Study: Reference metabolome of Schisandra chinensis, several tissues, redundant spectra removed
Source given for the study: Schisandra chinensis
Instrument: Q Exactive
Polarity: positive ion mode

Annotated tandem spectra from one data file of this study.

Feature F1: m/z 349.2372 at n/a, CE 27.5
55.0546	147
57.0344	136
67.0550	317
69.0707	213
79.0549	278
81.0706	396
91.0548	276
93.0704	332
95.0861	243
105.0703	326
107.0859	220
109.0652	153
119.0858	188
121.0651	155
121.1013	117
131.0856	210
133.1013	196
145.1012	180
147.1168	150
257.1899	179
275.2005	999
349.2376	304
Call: Composition C21H33O4+; not identified further. Confidence 1.00.
Possible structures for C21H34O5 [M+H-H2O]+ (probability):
  CCC=CCC1C(=O)C=CC1CCCCCCCC(=O)OCC(O)CO (0.38)
  other (0.62)
Peaks:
  m/z 55.0546 C4H7+
  m/z 57.0344 C3H5O+
  m/z 67.0550 C5H7+
  m/z 69.0707 C5H9+
  m/z 79.0549 C6H7+
  m/z 81.0706 C6H9+
  m/z 91.0548 C7H7+
  m/z 93.0704 C7H9+
  m/z 95.0861 C7H11+
  m/z 105.0703 C8H9+
  m/z 107.0859 C8H11+
  m/z 109.0652 C7H9O+
  m/z 119.0858 C9H11+
  m/z 121.0651 C8H9O+
  m/z 121.1013 C9H13+
  m/z 131.0856 C10H11+
  m/z 133.1013 C10H13+
  m/z 145.1012 C11H13+
  m/z 147.1168 C11H15+
  m/z 257.1899 C18H25O+
  m/z 275.2005 C18H27O2+
  m/z 349.2376 C21H33O4+ precursor

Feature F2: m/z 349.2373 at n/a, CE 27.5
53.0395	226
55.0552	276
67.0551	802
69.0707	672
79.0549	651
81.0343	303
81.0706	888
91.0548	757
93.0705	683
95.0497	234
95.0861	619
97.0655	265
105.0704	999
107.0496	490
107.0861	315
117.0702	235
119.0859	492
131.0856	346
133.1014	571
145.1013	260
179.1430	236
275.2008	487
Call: Composition C21H33O4+; not identified further. Confidence 1.00.
Possible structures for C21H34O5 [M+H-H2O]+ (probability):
  CCC=CCC1C(=O)C=CC1CCCCCCCC(=O)OCC(O)CO (0.38)
  other (0.62)
Peaks:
  m/z 53.0395 C4H5+
  m/z 55.0552 C4H7+
  m/z 67.0551 C5H7+
  m/z 69.0707 C5H9+
  m/z 79.0549 C6H7+
  m/z 81.0343 C5H5O+
  m/z 81.0706 C6H9+
  m/z 91.0548 C7H7+
  m/z 93.0705 C7H9+
  m/z 95.0497 C6H7O+
  m/z 95.0861 C7H11+
  m/z 97.0655 C6H9O+
  m/z 105.0704 C8H9+
  m/z 107.0496 C7H7O+
  m/z 107.0861 C8H11+
  m/z 117.0702 C9H9+
  m/z 119.0859 C9H11+
  m/z 131.0856 C10H11+
  m/z 133.1014 C10H13+
  m/z 145.1013 C11H13+
  m/z 179.1430 C12H19O+
  m/z 275.2008 C18H27O2+

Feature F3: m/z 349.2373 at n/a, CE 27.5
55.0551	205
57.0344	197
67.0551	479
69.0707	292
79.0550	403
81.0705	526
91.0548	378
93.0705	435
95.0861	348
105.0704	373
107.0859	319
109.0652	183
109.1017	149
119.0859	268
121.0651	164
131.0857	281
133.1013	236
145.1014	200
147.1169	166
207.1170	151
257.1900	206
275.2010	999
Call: Composition C21H33O4+; not identified further. Confidence 1.00.
Possible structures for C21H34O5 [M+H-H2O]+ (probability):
  CCC=CCC1C(=O)C=CC1CCCCCCCC(=O)OCC(O)CO (0.38)
  other (0.62)
Peaks:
  m/z 55.0551 C4H7+
  m/z 57.0344 C3H5O+
  m/z 67.0551 C5H7+
  m/z 69.0707 C5H9+
  m/z 79.0550 C6H7+
  m/z 81.0705 C6H9+
  m/z 91.0548 C7H7+
  m/z 93.0705 C7H9+
  m/z 95.0861 C7H11+
  m/z 105.0704 C8H9+
  m/z 107.0859 C8H11+
  m/z 109.0652 C7H9O+
  m/z 109.1017 C8H13+
  m/z 119.0859 C9H11+
  m/z 121.0651 C8H9O+
  m/z 131.0857 C10H11+
  m/z 133.1013 C10H13+
  m/z 145.1014 C11H13+
  m/z 147.1169 C11H15+
  m/z 257.1900 C18H25O+
  m/z 275.2010 C18H27O2+

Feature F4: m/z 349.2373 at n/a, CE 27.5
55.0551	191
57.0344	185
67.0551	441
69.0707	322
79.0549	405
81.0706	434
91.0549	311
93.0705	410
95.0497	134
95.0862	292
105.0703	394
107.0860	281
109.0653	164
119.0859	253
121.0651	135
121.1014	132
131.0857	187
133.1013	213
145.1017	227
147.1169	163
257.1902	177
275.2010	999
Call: Composition C21H33O4+; not identified further. Confidence 1.00.
Possible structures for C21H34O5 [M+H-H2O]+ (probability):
  CCC=CCC1C(=O)C=CC1CCCCCCCC(=O)OCC(O)CO (0.38)
  other (0.62)
Peaks:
  m/z 55.0551 C4H7+
  m/z 57.0344 C3H5O+
  m/z 67.0551 C5H7+
  m/z 69.0707 C5H9+
  m/z 79.0549 C6H7+
  m/z 81.0706 C6H9+
  m/z 91.0549 C7H7+
  m/z 93.0705 C7H9+
  m/z 95.0497 C6H7O+
  m/z 95.0862 C7H11+
  m/z 105.0703 C8H9+
  m/z 107.0860 C8H11+
  m/z 109.0653 C7H9O+
  m/z 119.0859 C9H11+
  m/z 121.0651 C8H9O+
  m/z 121.1014 C9H13+
  m/z 131.0857 C10H11+
  m/z 133.1013 C10H13+
  m/z 145.1017 C11H13+
  m/z 147.1169 C11H15+
  m/z 257.1902 C18H25O+
  m/z 275.2010 C18H27O2+

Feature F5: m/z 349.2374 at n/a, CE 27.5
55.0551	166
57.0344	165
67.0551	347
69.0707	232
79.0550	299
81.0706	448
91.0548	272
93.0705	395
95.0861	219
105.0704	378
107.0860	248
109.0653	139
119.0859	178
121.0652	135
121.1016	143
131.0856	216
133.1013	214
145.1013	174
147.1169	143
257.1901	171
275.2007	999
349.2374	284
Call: Composition C21H33O4+; not identified further. Confidence 1.00.
Possible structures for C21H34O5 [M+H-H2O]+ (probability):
  CCC=CCC1C(=O)C=CC1CCCCCCCC(=O)OCC(O)CO (0.38)
  other (0.62)
Peaks:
  m/z 55.0551 C4H7+
  m/z 57.0344 C3H5O+
  m/z 67.0551 C5H7+
  m/z 69.0707 C5H9+
  m/z 79.0550 C6H7+
  m/z 81.0706 C6H9+
  m/z 91.0548 C7H7+
  m/z 93.0705 C7H9+
  m/z 95.0861 C7H11+
  m/z 105.0704 C8H9+
  m/z 107.0860 C8H11+
  m/z 109.0653 C7H9O+
  m/z 119.0859 C9H11+
  m/z 121.0652 C8H9O+
  m/z 121.1016 C9H13+
  m/z 131.0856 C10H11+
  m/z 133.1013 C10H13+
  m/z 145.1013 C11H13+
  m/z 147.1169 C11H15+
  m/z 257.1901 C18H25O+
  m/z 275.2007 C18H27O2+
  m/z 349.2374 C21H33O4+ precursor

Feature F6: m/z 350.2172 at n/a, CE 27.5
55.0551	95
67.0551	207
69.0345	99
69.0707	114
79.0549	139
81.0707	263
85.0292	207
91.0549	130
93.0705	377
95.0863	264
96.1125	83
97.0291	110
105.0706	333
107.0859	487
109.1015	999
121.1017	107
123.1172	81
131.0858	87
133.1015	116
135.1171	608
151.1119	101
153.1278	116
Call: Ion C16H32NO7+, likely [M+NH4]+ of C16H28O7; structure open. Likely class: Prenol lipids. Confidence 0.94.
Peaks:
  m/z 55.0551 C4H7+
  m/z 67.0551 C5H7+
  m/z 69.0345 C4H5O+
  m/z 69.0707 C5H9+
  m/z 79.0549 C6H7+
  m/z 81.0707 C6H9+
  m/z 85.0292 C4H5O2+
  m/z 91.0549 C7H7+
  m/z 93.0705 C7H9+
  m/z 95.0863 C7H11+
  m/z 97.0291 C5H5O2+
  m/z 105.0706 C8H9+
  m/z 107.0859 C8H11+
  m/z 109.1015 C8H13+
  m/z 121.1017 C9H13+
  m/z 123.1172 C9H15+
  m/z 131.0858 C10H11+
  m/z 133.1015 C10H13+
  m/z 135.1171 C10H15+
  m/z 151.1119 C10H15O+
  m/z 153.1278 C10H17O+

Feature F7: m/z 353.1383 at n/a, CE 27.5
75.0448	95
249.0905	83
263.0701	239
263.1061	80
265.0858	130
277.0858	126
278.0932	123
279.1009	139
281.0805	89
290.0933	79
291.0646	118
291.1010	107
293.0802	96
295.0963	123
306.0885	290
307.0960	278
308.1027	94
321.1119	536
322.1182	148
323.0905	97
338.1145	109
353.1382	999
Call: Composition C21H21O5+; not identified further. Confidence 1.00.
Peaks:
  m/z 75.0448 C3H7O2+
  m/z 249.0905 C17H13O2+
  m/z 263.0701 C17H11O3+
  m/z 265.0858 C17H13O3+
  m/z 277.0858 C18H13O3+
  m/z 281.0805 C17H13O4+
  m/z 290.0933 C19H14O3+•
  m/z 295.0963 C18H15O4+
  m/z 306.0885 C19H14O4+•
  m/z 307.0960 C19H15O4+
  m/z 321.1119 C20H17O4+
  m/z 338.1145 C20H18O5+•
  m/z 353.1382 C21H21O5+ precursor

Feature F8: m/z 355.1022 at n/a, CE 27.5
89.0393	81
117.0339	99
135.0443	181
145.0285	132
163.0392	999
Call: Putatively Chlorogenic Acid (C16H18O9, [M+H]+): O=C(C=Cc1ccc(O)c(O)c1)OC1CC(O)(C(=O)O)CC(O)C1O The isomer Cryptochlorogenic acid (O=C(C=Cc1ccc(O)c(O)c1)OC1C(O)CC(O)(C(=O)O)CC1O) fits about as well. Class: Organic oxygen compounds / Organooxygen compounds.
Peaks:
  m/z 89.0393 C7H5+
  m/z 117.0339 C8H5O+
  m/z 135.0443 C8H7O2+
  m/z 145.0285 C9H5O2+
  m/z 163.0392 C9H7O3+

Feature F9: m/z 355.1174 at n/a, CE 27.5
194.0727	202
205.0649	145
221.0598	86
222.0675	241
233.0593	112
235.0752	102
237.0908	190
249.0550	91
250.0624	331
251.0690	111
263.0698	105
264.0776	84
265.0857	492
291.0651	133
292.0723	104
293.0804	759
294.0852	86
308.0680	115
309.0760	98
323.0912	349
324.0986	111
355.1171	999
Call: Composition C20H19O6+; not identified further. Confidence 0.99.
Peaks:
  m/z 194.0727 C14H10O+•
  m/z 205.0649 C15H9O+
  m/z 221.0598 C15H9O2+
  m/z 222.0675 C15H10O2+•
  m/z 233.0593 C16H9O2+
  m/z 235.0752 C16H11O2+
  m/z 237.0908 C16H13O2+
  m/z 249.0550 C16H9O3+
  m/z 250.0624 C16H10O3+•
  m/z 263.0698 C17H11O3+
  m/z 264.0776 C17H12O3+•
  m/z 265.0857 C17H13O3+
  m/z 291.0651 C18H11O4+
  m/z 293.0804 C18H13O4+
  m/z 308.0680 C18H12O5+•
  m/z 309.0760 C18H13O5+
  m/z 323.0912 C19H15O5+
  m/z 355.1171 C20H19O6+ precursor

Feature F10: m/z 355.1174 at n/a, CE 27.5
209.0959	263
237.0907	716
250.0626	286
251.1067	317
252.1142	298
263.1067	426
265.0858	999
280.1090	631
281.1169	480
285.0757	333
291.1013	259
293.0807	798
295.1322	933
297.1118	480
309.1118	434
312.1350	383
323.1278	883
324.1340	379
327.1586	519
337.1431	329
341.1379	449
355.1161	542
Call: Composition C20H19O6+; not identified further. Confidence 0.95.
Peaks:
  m/z 209.0959 C15H13O+
  m/z 237.0907 C16H13O2+
  m/z 250.0626 C16H10O3+•
  m/z 251.1067 C17H15O2+
  m/z 252.1142 C17H16O2+•
  m/z 263.1067 C18H15O2+
  m/z 265.0858 C17H13O3+
  m/z 280.1090 C18H16O3+•
  m/z 281.1169 C18H17O3+
  m/z 285.0757 C16H13O5+
  m/z 291.1013 C19H15O3+
  m/z 293.0807 C18H13O4+
  m/z 297.1118 C18H17O4+
  m/z 309.1118 C19H17O4+
  m/z 355.1161 C20H19O6+ precursor

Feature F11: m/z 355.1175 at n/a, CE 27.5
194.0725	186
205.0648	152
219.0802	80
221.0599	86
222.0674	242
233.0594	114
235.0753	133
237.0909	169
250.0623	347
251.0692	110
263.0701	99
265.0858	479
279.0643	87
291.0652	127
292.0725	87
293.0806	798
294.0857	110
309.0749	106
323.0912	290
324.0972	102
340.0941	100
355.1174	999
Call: Composition C20H19O6+; not identified further. Confidence 0.99.
Peaks:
  m/z 194.0725 C14H10O+•
  m/z 205.0648 C15H9O+
  m/z 219.0802 C16H11O+
  m/z 221.0599 C15H9O2+
  m/z 222.0674 C15H10O2+•
  m/z 233.0594 C16H9O2+
  m/z 235.0753 C16H11O2+
  m/z 237.0909 C16H13O2+
  m/z 250.0623 C16H10O3+•
  m/z 263.0701 C17H11O3+
  m/z 265.0858 C17H13O3+
  m/z 291.0652 C18H11O4+
  m/z 292.0725 C18H12O4+•
  m/z 293.0806 C18H13O4+
  m/z 323.0912 C19H15O5+
  m/z 340.0941 C19H16O6+•
  m/z 355.1174 C20H19O6+ precursor

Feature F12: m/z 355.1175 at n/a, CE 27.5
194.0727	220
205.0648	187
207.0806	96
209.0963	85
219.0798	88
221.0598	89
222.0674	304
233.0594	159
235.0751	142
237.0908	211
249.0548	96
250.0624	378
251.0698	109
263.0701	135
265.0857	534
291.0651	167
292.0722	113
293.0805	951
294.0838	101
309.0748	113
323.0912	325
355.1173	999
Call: Composition C20H19O6+; not identified further. Confidence 0.99.
Peaks:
  m/z 194.0727 C14H10O+•
  m/z 205.0648 C15H9O+
  m/z 207.0806 C15H11O+
  m/z 209.0963 C15H13O+
  m/z 221.0598 C15H9O2+
  m/z 222.0674 C15H10O2+•
  m/z 233.0594 C16H9O2+
  m/z 235.0751 C16H11O2+
  m/z 237.0908 C16H13O2+
  m/z 249.0548 C16H9O3+
  m/z 250.0624 C16H10O3+•
  m/z 251.0698 C16H11O3+
  m/z 263.0701 C17H11O3+
  m/z 265.0857 C17H13O3+
  m/z 291.0651 C18H11O4+
  m/z 293.0805 C18H13O4+
  m/z 323.0912 C19H15O5+
  m/z 355.1173 C20H19O6+ precursor

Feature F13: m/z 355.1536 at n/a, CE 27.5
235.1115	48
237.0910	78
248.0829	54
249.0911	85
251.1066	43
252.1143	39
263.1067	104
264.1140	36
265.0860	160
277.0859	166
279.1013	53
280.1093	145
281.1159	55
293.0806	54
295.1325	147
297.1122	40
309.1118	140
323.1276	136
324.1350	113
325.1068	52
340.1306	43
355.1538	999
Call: Composition C21H23O5+; not identified further. Confidence 0.93.
Peaks:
  m/z 235.1115 C17H15O+
  m/z 237.0910 C16H13O2+
  m/z 248.0829 C17H12O2+•
  m/z 249.0911 C17H13O2+
  m/z 251.1066 C17H15O2+
  m/z 252.1143 C17H16O2+•
  m/z 263.1067 C18H15O2+
  m/z 264.1140 C18H16O2+•
  m/z 265.0860 C17H13O3+
  m/z 277.0859 C18H13O3+
  m/z 279.1013 C18H15O3+
  m/z 280.1093 C18H16O3+•
  m/z 293.0806 C18H13O4+
  m/z 295.1325 C19H19O3+
  m/z 297.1122 C18H17O4+
  m/z 309.1118 C19H17O4+
  m/z 323.1276 C20H19O4+
  m/z 325.1068 C19H17O5+
  m/z 340.1306 C20H20O5+•
  m/z 355.1538 C21H23O5+ precursor

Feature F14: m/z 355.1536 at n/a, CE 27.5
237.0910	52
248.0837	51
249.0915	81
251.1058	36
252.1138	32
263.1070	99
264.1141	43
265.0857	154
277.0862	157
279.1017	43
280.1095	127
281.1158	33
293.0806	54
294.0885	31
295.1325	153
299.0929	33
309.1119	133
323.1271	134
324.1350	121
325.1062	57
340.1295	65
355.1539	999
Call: Composition C21H23O5+; not identified further. Confidence 0.93.
Peaks:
  m/z 237.0910 C16H13O2+
  m/z 248.0837 C17H12O2+•
  m/z 249.0915 C17H13O2+
  m/z 263.1070 C18H15O2+
  m/z 264.1141 C18H16O2+•
  m/z 265.0857 C17H13O3+
  m/z 277.0862 C18H13O3+
  m/z 279.1017 C18H15O3+
  m/z 280.1095 C18H16O3+•
  m/z 293.0806 C18H13O4+
  m/z 294.0885 C18H14O4+•
  m/z 295.1325 C19H19O3+
  m/z 299.0929 C17H15O5+
  m/z 309.1119 C19H17O4+
  m/z 355.1539 C21H23O5+ precursor

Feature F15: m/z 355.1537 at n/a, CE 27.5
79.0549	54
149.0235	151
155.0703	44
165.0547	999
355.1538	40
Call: Ion formula probably C21H23O5+. Confidence 0.88.
Peaks:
  m/z 79.0549 C6H7+
  m/z 149.0235 C8H5O3+
  m/z 155.0703 C8H11O3+
  m/z 165.0547 C9H9O3+
  m/z 355.1538 C21H23O5+ precursor

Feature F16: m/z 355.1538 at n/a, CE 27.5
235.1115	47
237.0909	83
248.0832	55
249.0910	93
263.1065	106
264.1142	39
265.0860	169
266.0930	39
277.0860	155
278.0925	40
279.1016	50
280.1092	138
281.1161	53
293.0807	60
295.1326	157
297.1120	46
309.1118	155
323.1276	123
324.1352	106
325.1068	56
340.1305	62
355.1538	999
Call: Composition C21H23O5+; not identified further. Confidence 0.93.
Peaks:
  m/z 235.1115 C17H15O+
  m/z 237.0909 C16H13O2+
  m/z 248.0832 C17H12O2+•
  m/z 249.0910 C17H13O2+
  m/z 263.1065 C18H15O2+
  m/z 264.1142 C18H16O2+•
  m/z 265.0860 C17H13O3+
  m/z 277.0860 C18H13O3+
  m/z 279.1016 C18H15O3+
  m/z 280.1092 C18H16O3+•
  m/z 293.0807 C18H13O4+
  m/z 295.1326 C19H19O3+
  m/z 297.1120 C18H17O4+
  m/z 309.1118 C19H17O4+
  m/z 323.1276 C20H19O4+
  m/z 324.1352 C20H20O4+•
  m/z 325.1068 C19H17O5+
  m/z 340.1305 C20H20O5+•
  m/z 355.1538 C21H23O5+ precursor

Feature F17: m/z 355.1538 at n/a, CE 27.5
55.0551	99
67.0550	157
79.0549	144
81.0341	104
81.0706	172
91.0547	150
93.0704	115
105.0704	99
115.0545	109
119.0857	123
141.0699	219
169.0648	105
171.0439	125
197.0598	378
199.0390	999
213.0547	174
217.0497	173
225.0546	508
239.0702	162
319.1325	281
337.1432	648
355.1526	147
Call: Ion formula probably C21H23O5+. Confidence 0.55.
Peaks:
  m/z 55.0551 C4H7+
  m/z 67.0550 C5H7+
  m/z 79.0549 C6H7+
  m/z 81.0341 C5H5O+
  m/z 81.0706 C6H9+
  m/z 91.0547 C7H7+
  m/z 93.0704 C7H9+
  m/z 105.0704 C8H9+
  m/z 115.0545 C9H7+
  m/z 119.0857 C9H11+
  m/z 141.0699 C11H9+
  m/z 169.0648 C12H9O+
  m/z 171.0439 C11H7O2+
  m/z 197.0598 C13H9O2+
  m/z 199.0390 C12H7O3+
  m/z 213.0547 C13H9O3+
  m/z 217.0497 C12H9O4+
  m/z 225.0546 C14H9O3+
  m/z 239.0702 C15H11O3+
  m/z 319.1325 C21H19O3+
  m/z 337.1432 C21H21O4+
  m/z 355.1526 C21H23O5+ precursor

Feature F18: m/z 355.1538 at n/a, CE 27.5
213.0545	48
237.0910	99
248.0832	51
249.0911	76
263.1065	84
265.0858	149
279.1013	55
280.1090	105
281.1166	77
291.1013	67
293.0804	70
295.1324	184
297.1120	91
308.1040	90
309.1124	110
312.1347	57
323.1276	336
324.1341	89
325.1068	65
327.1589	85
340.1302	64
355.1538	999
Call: Composition C21H23O5+; not identified further. Confidence 0.93.
Peaks:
  m/z 213.0545 C13H9O3+
  m/z 237.0910 C16H13O2+
  m/z 248.0832 C17H12O2+•
  m/z 249.0911 C17H13O2+
  m/z 263.1065 C18H15O2+
  m/z 265.0858 C17H13O3+
  m/z 279.1013 C18H15O3+
  m/z 280.1090 C18H16O3+•
  m/z 291.1013 C19H15O3+
  m/z 293.0804 C18H13O4+
  m/z 297.1120 C18H17O4+
  m/z 308.1040 C19H16O4+•
  m/z 309.1124 C19H17O4+
  m/z 323.1276 C20H19O4+
  m/z 325.1068 C19H17O5+
  m/z 327.1589 C20H23O4+
  m/z 340.1302 C20H20O5+•
  m/z 355.1538 C21H23O5+ precursor

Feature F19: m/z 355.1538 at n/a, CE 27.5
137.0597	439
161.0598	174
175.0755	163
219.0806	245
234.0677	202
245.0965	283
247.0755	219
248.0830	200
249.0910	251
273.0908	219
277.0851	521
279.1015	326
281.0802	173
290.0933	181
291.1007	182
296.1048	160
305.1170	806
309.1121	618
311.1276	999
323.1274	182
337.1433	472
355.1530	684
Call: Composition C21H23O5+; not identified further. Confidence 1.00.
Peaks:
  m/z 137.0597 C8H9O2+
  m/z 161.0598 C10H9O2+
  m/z 175.0755 C11H11O2+
  m/z 219.0806 C16H11O+
  m/z 234.0677 C16H10O2+•
  m/z 245.0965 C18H13O+
  m/z 248.0830 C17H12O2+•
  m/z 249.0910 C17H13O2+
  m/z 273.0908 C19H13O2+
  m/z 279.1015 C18H15O3+
  m/z 290.0933 C19H14O3+•
  m/z 296.1048 C18H16O4+•
  m/z 305.1170 C20H17O3+
  m/z 309.1121 C19H17O4+
  m/z 311.1276 C19H19O4+
  m/z 323.1274 C20H19O4+
  m/z 337.1433 C21H21O4+
  m/z 355.1530 C21H23O5+ precursor

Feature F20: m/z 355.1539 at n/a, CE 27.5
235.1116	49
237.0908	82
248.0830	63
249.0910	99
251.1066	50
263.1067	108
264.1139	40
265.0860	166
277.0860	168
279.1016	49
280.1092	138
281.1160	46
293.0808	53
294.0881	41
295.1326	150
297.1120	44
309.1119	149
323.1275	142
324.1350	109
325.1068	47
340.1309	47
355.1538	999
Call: Composition C21H23O5+; not identified further. Confidence 0.93.
Peaks:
  m/z 235.1116 C17H15O+
  m/z 237.0908 C16H13O2+
  m/z 248.0830 C17H12O2+•
  m/z 249.0910 C17H13O2+
  m/z 251.1066 C17H15O2+
  m/z 263.1067 C18H15O2+
  m/z 265.0860 C17H13O3+
  m/z 277.0860 C18H13O3+
  m/z 279.1016 C18H15O3+
  m/z 280.1092 C18H16O3+•
  m/z 293.0808 C18H13O4+
  m/z 295.1326 C19H19O3+
  m/z 297.1120 C18H17O4+
  m/z 309.1119 C19H17O4+
  m/z 323.1275 C20H19O4+
  m/z 325.1068 C19H17O5+
  m/z 340.1309 C20H20O5+•
  m/z 355.1538 C21H23O5+ precursor

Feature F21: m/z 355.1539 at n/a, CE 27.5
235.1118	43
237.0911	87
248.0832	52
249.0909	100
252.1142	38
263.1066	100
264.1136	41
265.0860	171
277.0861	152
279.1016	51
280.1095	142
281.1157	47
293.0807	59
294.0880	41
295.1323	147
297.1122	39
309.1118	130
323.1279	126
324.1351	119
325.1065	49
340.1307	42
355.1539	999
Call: Composition C21H23O5+; not identified further. Confidence 0.93.
Peaks:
  m/z 235.1118 C17H15O+
  m/z 237.0911 C16H13O2+
  m/z 248.0832 C17H12O2+•
  m/z 249.0909 C17H13O2+
  m/z 252.1142 C17H16O2+•
  m/z 263.1066 C18H15O2+
  m/z 265.0860 C17H13O3+
  m/z 277.0861 C18H13O3+
  m/z 279.1016 C18H15O3+
  m/z 280.1095 C18H16O3+•
  m/z 293.0807 C18H13O4+
  m/z 297.1122 C18H17O4+
  m/z 309.1118 C19H17O4+
  m/z 323.1279 C20H19O4+
  m/z 340.1307 C20H20O5+•
  m/z 355.1539 C21H23O5+ precursor

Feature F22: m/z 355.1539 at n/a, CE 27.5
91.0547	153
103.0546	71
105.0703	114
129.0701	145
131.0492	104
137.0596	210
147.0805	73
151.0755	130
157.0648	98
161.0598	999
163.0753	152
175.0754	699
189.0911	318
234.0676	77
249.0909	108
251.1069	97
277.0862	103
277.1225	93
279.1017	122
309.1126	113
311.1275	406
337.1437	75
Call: Composition C21H23O5+; not identified further. Confidence 1.00.
Peaks:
  m/z 91.0547 C7H7+
  m/z 103.0546 C8H7+
  m/z 105.0703 C8H9+
  m/z 129.0701 C10H9+
  m/z 131.0492 C9H7O+
  m/z 137.0596 C8H9O2+
  m/z 147.0805 C10H11O+
  m/z 151.0755 C9H11O2+
  m/z 157.0648 C11H9O+
  m/z 161.0598 C10H9O2+
  m/z 163.0753 C10H11O2+
  m/z 175.0754 C11H11O2+
  m/z 189.0911 C12H13O2+
  m/z 249.0909 C17H13O2+
  m/z 251.1069 C17H15O2+
  m/z 277.0862 C18H13O3+
  m/z 277.1225 C19H17O2+
  m/z 279.1017 C18H15O3+
  m/z 309.1126 C19H17O4+
  m/z 311.1275 C19H19O4+
  m/z 337.1437 C21H21O4+

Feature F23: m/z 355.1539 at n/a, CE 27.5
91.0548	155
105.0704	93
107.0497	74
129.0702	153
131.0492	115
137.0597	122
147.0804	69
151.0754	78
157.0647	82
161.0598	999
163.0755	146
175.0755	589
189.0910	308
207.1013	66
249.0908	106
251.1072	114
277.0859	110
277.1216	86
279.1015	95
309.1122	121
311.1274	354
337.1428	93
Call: Composition C21H23O5+; not identified further. Confidence 1.00.
Peaks:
  m/z 91.0548 C7H7+
  m/z 105.0704 C8H9+
  m/z 107.0497 C7H7O+
  m/z 129.0702 C10H9+
  m/z 131.0492 C9H7O+
  m/z 137.0597 C8H9O2+
  m/z 147.0804 C10H11O+
  m/z 151.0754 C9H11O2+
  m/z 157.0647 C11H9O+
  m/z 161.0598 C10H9O2+
  m/z 163.0755 C10H11O2+
  m/z 175.0755 C11H11O2+
  m/z 189.0910 C12H13O2+
  m/z 207.1013 C12H15O3+
  m/z 249.0908 C17H13O2+
  m/z 251.1072 C17H15O2+
  m/z 277.0859 C18H13O3+
  m/z 279.1015 C18H15O3+
  m/z 309.1122 C19H17O4+
  m/z 311.1274 C19H19O4+

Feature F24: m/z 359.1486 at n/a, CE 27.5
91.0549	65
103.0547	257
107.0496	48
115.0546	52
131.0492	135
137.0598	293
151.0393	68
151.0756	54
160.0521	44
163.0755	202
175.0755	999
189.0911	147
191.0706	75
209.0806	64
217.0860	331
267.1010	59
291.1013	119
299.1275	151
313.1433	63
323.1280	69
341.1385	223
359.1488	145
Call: Composition C20H23O6+; not identified further. Confidence 1.00.
Peaks:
  m/z 91.0549 C7H7+
  m/z 103.0547 C8H7+
  m/z 107.0496 C7H7O+
  m/z 115.0546 C9H7+
  m/z 131.0492 C9H7O+
  m/z 137.0598 C8H9O2+
  m/z 151.0393 C8H7O3+
  m/z 151.0756 C9H11O2+
  m/z 163.0755 C10H11O2+
  m/z 175.0755 C11H11O2+
  m/z 189.0911 C12H13O2+
  m/z 191.0706 C11H11O3+
  m/z 209.0806 C11H13O4+
  m/z 217.0860 C13H13O3+
  m/z 267.1010 C17H15O3+
  m/z 291.1013 C19H15O3+
  m/z 299.1275 C18H19O4+
  m/z 313.1433 C19H21O4+
  m/z 323.1280 C20H19O4+
  m/z 341.1385 C20H21O5+
  m/z 359.1488 C20H23O6+ precursor

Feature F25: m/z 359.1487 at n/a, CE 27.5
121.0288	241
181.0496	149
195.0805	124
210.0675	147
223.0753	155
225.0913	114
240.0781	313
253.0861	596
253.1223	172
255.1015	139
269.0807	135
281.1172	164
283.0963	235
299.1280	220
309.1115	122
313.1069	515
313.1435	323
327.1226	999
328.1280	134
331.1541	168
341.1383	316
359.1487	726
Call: Ion C20H23O6+, likely [M+H]+ of C20H22O6; structure open. Likely class: 2-arylbenzofuran flavonoids. Confidence 0.96.
Possible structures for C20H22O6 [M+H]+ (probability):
  COc1cc(-c2cc3cc(CCCO)cc(OC)c3o2)cc(OC)c1O (0.49)
  other (0.51)
Peaks:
  m/z 121.0288 C7H5O2+
  m/z 181.0496 C9H9O4+
  m/z 195.0805 C14H11O+
  m/z 210.0675 C14H10O2+•
  m/z 223.0753 C15H11O2+
  m/z 225.0913 C15H13O2+
  m/z 240.0781 C15H12O3+•
  m/z 253.0861 C16H13O3+
  m/z 253.1223 C17H17O2+
  m/z 255.1015 C16H15O3+
  m/z 269.0807 C16H13O4+
  m/z 281.1172 C18H17O3+
  m/z 283.0963 C17H15O4+
  m/z 299.1280 C18H19O4+
  m/z 313.1069 C18H17O5+
  m/z 313.1435 C19H21O4+
  m/z 327.1226 C19H19O5+
  m/z 331.1541 C19H23O5+
  m/z 341.1383 C20H21O5+
  m/z 359.1487 C20H23O6+ precursor
